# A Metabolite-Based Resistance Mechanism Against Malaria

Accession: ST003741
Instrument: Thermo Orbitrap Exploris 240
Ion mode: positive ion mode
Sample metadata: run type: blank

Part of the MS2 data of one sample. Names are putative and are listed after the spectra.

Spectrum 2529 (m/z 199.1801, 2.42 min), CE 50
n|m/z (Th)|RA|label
1|72.0444|0.25|C3H6NO+
2|74.0963|1.00|C4H12N+
3|100.0756|0.37|C5H10NO+
4|106.9729|0.20|
Spectrum 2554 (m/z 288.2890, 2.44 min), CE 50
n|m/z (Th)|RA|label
1|88.0762|1.00|
2|95.0847|0.55|C7H11+
3|106.0861|0.65|
4|106.1437|0.49|
Spectrum 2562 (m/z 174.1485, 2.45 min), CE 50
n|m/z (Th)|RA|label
1|41.0385|0.05|C3H5+
2|46.0671|0.04|
3|55.0542|0.07|C4H7+
4|56.0494|0.08|C3H6N+
5|58.0650|0.07|C3H8N+
6|59.0490|0.36|C3H7O+
7|70.0650|0.08|C4H8N+
8|81.0699|0.07|C6H9+
9|97.0088|0.06|
10|98.0962|0.70|C6H12N+
11|114.0914|0.06|C6H12NO+
12|116.1072|0.19|C6H14NO+
13|156.1388|0.19|C9H18NO+
14|158.0636|0.04|
15|171.0835|0.04|
16|174.1485|1.00|C9H20NO2+ precursor
Spectrum 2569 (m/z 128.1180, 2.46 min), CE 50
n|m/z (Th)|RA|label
1|58.0770|0.35|
2|70.0651|0.57|C4H8N+
3|94.0316|0.36|
4|111.0917|1.00|C6H11N2+
Spectrum 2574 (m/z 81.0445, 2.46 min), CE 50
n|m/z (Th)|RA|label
1|40.0181|0.93|C2H2N+
2|54.0339|1.00|C3H4N+
3|64.9898|0.45|
4|81.0448|0.71|C4H5N2+ precursor
Spectrum 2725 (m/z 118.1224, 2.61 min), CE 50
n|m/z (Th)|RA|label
1|42.0337|0.01|
2|44.0494|0.09|C2H6N+
3|45.0334|0.04|C2H5O+
4|46.0650|0.01|
5|58.0652|0.02|
6|59.0728|0.01|
7|72.0807|0.18|C4H10N+
8|74.0963|0.06|C4H12N+
9|90.0912|0.01|
10|100.1120|0.30|C6H14N+
11|118.1225|1.00|C6H16NO+ precursor
Spectrum 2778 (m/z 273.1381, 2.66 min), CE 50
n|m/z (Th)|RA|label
1|106.0650|0.25|C7H8N+
2|167.0733|0.74|C12H9N+•
3|180.0808|1.00|C13H10N+
4|181.0898|0.27|
5|273.1381|0.49|C19H17N2+ precursor
Spectrum 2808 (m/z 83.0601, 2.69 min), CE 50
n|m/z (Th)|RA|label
1|42.0338|1.00|C2H4N+
2|48.9217|0.02|
3|75.0874|0.02|
4|83.0603|0.47|C4H7N2+ precursor
Spectrum 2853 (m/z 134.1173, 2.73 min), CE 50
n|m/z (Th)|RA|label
1|86.0963|1.00|C5H12N+
2|116.1069|0.04|
3|134.1174|0.63|C6H16NO2+ precursor
Spectrum 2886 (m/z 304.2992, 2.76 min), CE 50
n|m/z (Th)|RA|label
1|58.0650|0.37|C3H8N+
2|91.0541|1.00|C7H7+
3|212.2374|0.18|C14H30N+
4|304.2996|0.49|C21H38N+ precursor
Spectrum 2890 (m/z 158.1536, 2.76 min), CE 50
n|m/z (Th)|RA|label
1|58.0651|0.67|C3H8N+
2|99.1002|0.11|
3|102.0913|0.16|C5H12NO+
4|106.0155|0.12|
5|107.1287|0.12|
6|131.1375|0.13|
7|158.1541|1.00|C9H20NO+ precursor
Spectrum 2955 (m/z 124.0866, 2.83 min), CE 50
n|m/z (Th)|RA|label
1|42.0338|1.00|C2H4N+
2|83.0604|0.15|C4H7N2+
3|94.0489|0.07|
4|107.0596|0.09|C6H7N2+
5|124.0863|0.49|C6H10N3+ precursor
Spectrum 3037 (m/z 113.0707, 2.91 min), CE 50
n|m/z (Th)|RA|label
1|42.0339|1.00|C2H4N+
2|44.0493|0.45|C2H6N+
3|83.0603|0.49|C4H7N2+
Spectrum 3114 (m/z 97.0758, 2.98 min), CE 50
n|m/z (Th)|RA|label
1|42.0339|0.24|C2H4N+
2|54.0339|0.56|C3H4N+
3|57.0447|0.67|C2H5N2+
4|71.0605|0.07|C3H7N2+
5|81.0447|1.00|C4H5N2+
Spectrum 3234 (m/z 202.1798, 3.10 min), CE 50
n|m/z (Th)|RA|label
1|57.0698|0.07|C4H9+
2|59.0488|0.02|C3H7O+
3|62.0600|0.52|C2H8NO+
4|67.0541|0.02|C5H7+
5|81.0698|0.03|C6H9+
6|84.0809|0.06|C5H10N+ tetrahydropyridinium (piperidine type)
7|85.0590|0.02|
8|85.0646|0.13|C5H9O+
9|102.0912|0.93|C5H12NO+
10|123.1162|0.04|C9H15+
11|202.1800|1.00|C11H24NO2+ precursor
Spectrum 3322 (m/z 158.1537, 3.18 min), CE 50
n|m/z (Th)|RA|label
1|42.9279|0.29|
2|46.0289|0.33|CH4NO+
3|57.0700|0.46|C4H9+
4|59.0355|0.34|
5|158.1538|1.00|C9H20NO+ precursor
Spectrum 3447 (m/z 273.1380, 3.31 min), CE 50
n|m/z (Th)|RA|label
1|79.9981|0.26|
2|98.9084|0.25|
3|167.0732|1.00|C12H9N+•
4|180.0811|0.73|C13H10N+
5|181.0878|0.31|C13H11N+•
6|246.2929|0.27|
7|273.1392|0.47|C19H17N2+ precursor
Spectrum 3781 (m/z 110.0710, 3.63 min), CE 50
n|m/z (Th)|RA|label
1|42.0338|0.15|C2H4N+
2|68.0498|0.06|C4H6N+
3|69.0449|0.10|C3H5N2+
4|110.0711|1.00|C5H8N3+ precursor
Spectrum 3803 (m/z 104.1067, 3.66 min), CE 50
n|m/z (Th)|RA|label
1|45.0335|0.07|C2H5O+
2|58.0652|0.05|C3H8N+
3|60.0808|0.21|C3H10N+
4|100.1212|0.04|
5|104.1069|1.00|C5H14NO+ precursor
Spectrum 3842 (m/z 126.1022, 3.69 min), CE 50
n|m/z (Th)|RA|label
1|41.0231|0.24|
2|42.0339|0.35|C2H4N+
3|44.0495|0.30|C2H6N+
4|59.0604|1.00|C2H7N2+
5|62.9878|0.29|
6|68.0496|0.78|C4H6N+
7|117.1492|0.28|
8|126.1025|0.89|C6H12N3+ precursor
Spectrum 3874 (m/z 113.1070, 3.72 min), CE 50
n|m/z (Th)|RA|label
1|42.0339|0.20|C2H4N+
2|51.0680|0.11|
3|83.0604|0.48|C4H7N2+
4|96.0811|0.11|C6H10N+
5|106.9013|0.10|
6|113.1073|1.00|C6H13N2+ precursor
Spectrum 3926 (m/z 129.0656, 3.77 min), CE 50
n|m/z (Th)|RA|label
1|42.0338|1.00|C2H4N+
2|59.0605|0.82|C2H7N2+
3|68.9002|0.68|

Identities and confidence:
2529 (199.1801): Ion C11H23N2O+, likely [M+H]+ of C11H22N2O; structure open. Likely class: Organic carbonic acids and derivatives.
Chance of each structure for C11H22N2O [M+H]+: 3-cyclohexyl-1,1-diethylurea, CCN(CC)C(=O)NC1CCCCC1: 0.20 | not listed: 0.80
2554 (288.2890): Ion formula C17H38NO2+; adduct and structure open.
2562 (174.1485): Ion formula C9H20NO2+; adduct and structure open.
2569 (128.1180): Ion formula C6H14N3+; adduct and structure open.
2574 (81.0445): Ion formula C4H5N2+; adduct and structure open.
2725 (118.1224): [M+H]+, C6H15NO, CCN(CC)CCO, N,N-Diethylethanolamine [level 2]
2778 (273.1381): Ion formula C19H17N2+; adduct and structure open.
Chance of each structure for C19H16N2 [M+H]+: 9-(2-pyridin-2-ylethyl)carbazole, c1ccc(CCn2c3ccccc3c3ccccc32)nc1: 0.08 | 9-(2-pyridin-4-ylethyl)carbazole, c1ccc2c(c1)c1ccccc1n2CCc1ccncc1: 0.06 | not listed: 0.86
2808 (83.0601): Ion formula C4H7N2+; adduct and structure open.
2853 (134.1173): Ion formula C6H16NO2+; adduct and structure open.
2886 (304.2992): [M]+ of C21H38N: Benzododecinium, CCCCCCCCCCCC[N+](C)(C)Cc1ccccc1, or an isomer much like it.
Chance of each structure for C21H38N [M]+: Benzododecinium, CCCCCCCCCCCC[N+](C)(C)Cc1ccccc1: 0.97 | not listed: 0.03
2890 (158.1536): Ion formula C9H20NO+; adduct and structure open.
Chance of each structure for C9H19NO [M+H]+: 2,2,6,6-Tetramethyl-4-piperidinol, CC1(C)CC(O)CC(C)(C)N1: 0.16 | not listed: 0.84
2955 (124.0866): Ion C6H10N3+, likely [M+H]+ of C6H9N3; structure open.
Chance of each structure for C6H9N3 [M+H]+: 2,4,6-trimethyl-1,3,5-triazine, Cc1nc(C)nc(C)n1: 0.08 | Cyanomethine, Cc1cc(N)nc(C)n1: 0.08 | 2,5-dimethylpyrimidin-4-amine, Cc1ncc(C)c(N)n1: 0.03 | not listed: 0.81
3037 (113.0707): Ion formula C5H9N2O+; adduct and structure open.
3114 (97.0758): Ion C5H9N2+, likely [M+H]+ of C5H8N2; structure open.
Chance of each structure for C5H8N2 [M+H]+: N-methyl-N-(prop-2-ynylideneamino)methanamine, C#CC=NN(C)C: 0.12 | not listed: 0.88
3234 (202.1798): Putatively 4-Hydroxy-1-(2-hydroxyethyl)-2,2,6,6-tetramethylpiperidine (C11H23NO2, [M+H]+): CC1(C)CC(O)CC(C)(C)N1CCO
3322 (158.1537): Ion formula C9H20NO+; adduct and structure open.
3447 (273.1380): Ion formula C19H17N2+; adduct and structure open.
3781 (110.0710): Ion formula C5H8N3+; adduct and structure open.
3803 (104.1067): Ion formula C5H14NO+; adduct and structure open. Likely class: Organonitrogen compounds.
3842 (126.1022): Ion C6H12N3+, likely [M+H]+ of C6H11N3; structure open.
3874 (113.1070): Ion formula C6H13N2+; adduct and structure open.
3926 (129.0656): Ion formula C5H9N2O2+; adduct and structure open.
